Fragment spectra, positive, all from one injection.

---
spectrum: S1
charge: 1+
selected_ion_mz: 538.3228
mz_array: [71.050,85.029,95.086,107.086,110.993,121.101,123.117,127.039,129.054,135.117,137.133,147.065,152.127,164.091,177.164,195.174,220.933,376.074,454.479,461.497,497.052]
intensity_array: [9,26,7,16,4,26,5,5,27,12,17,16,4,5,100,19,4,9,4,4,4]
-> C25H48NO11+; most likely C25H44O11 as [M+NH4]+. No structure assigned. RT = 4.5 min.
Peaks: 71.050: C4H7O+; 85.029: C4H5O2+; 95.086: C7H11+; 107.086: C8H11+; 121.101: C9H13+; 123.117: C9H15+; 127.039: C6H7O3+; 129.054: C6H9O3+; 135.117: C10H15+; 137.133: C10H17+; 147.065: C6H11O4+; 164.091: C6H14NO4+; 177.164: C13H21+; 195.174: C13H23O+

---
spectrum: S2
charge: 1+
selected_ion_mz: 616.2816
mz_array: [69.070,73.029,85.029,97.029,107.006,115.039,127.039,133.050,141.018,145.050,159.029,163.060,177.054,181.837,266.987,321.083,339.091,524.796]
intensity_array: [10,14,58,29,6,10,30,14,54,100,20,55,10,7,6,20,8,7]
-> C25H46NO16+; most likely C25H42O16 as [M+NH4]+. No structure assigned. RT = 4.5 min.
Peaks: 69.070: C5H9+; 73.029: C3H5O2+; 85.029: C4H5O2+; 97.029: C5H5O2+; 115.039: C5H7O3+; 127.039: C6H7O3+; 133.050: C5H9O4+; 141.018: C6H5O4+; 145.050: C6H9O4+; 159.029: C6H7O5+; 163.060: C6H11O5+; 177.054: C10H9O3+; 321.083: C12H17O10+

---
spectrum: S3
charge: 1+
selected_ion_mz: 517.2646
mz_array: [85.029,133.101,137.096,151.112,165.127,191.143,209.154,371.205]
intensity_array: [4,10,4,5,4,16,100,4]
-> Ion formula C25H41O11+; adduct and structure open. Likely class: Fatty Acyls. RT = 4.5 min.
Peaks: 85.029: C4H5O2+; 133.101: C10H13+; 137.096: C9H13O+; 151.112: C10H15O+; 165.127: C11H17O+; 191.143: C13H19O+; 209.154: C13H21O2+

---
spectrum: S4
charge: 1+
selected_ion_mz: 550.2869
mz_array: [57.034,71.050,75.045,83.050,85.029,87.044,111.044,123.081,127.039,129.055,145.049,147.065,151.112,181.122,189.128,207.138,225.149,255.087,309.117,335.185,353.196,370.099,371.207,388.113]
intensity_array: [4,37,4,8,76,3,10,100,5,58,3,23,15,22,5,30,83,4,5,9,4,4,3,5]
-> C25H44NO12+; most likely C25H40O12 as [M+NH4]+. No structure assigned. RT = 4.4 min.
Peaks: 57.034: C3H5O+; 71.050: C4H7O+; 83.050: C5H7O+; 85.029: C4H5O2+; 111.044: C6H7O2+; 123.081: C8H11O+; 127.039: C6H7O3+; 129.055: C6H9O3+; 147.065: C6H11O4+; 151.112: C10H15O+; 181.122: C11H17O2+; 189.128: C13H17O+; 207.138: C13H19O2+; 225.149: C13H21O3+; 255.087: C12H15O6+; 309.117: C12H21O9+; 353.196: C19H29O6+

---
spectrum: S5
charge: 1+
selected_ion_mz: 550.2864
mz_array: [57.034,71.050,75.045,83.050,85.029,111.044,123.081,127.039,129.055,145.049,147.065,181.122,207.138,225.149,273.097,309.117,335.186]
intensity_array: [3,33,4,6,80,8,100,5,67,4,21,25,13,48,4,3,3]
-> C25H44NO12+; most likely C25H40O12 as [M+NH4]+. No structure assigned. RT = 4.5 min.
Peaks: 71.050: C4H7O+; 75.045: C3H7O2+; 83.050: C5H7O+; 85.029: C4H5O2+; 111.044: C6H7O2+; 123.081: C8H11O+; 127.039: C6H7O3+; 129.055: C6H9O3+; 145.049: C6H9O4+; 147.065: C6H11O4+; 181.122: C11H17O2+; 207.138: C13H19O2+; 225.149: C13H21O3+

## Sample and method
Sample origin: Arachis hypogaea
Mass spectrometer: Orbitrap Fusion
Setting: botanical garden, adult live plants
Study: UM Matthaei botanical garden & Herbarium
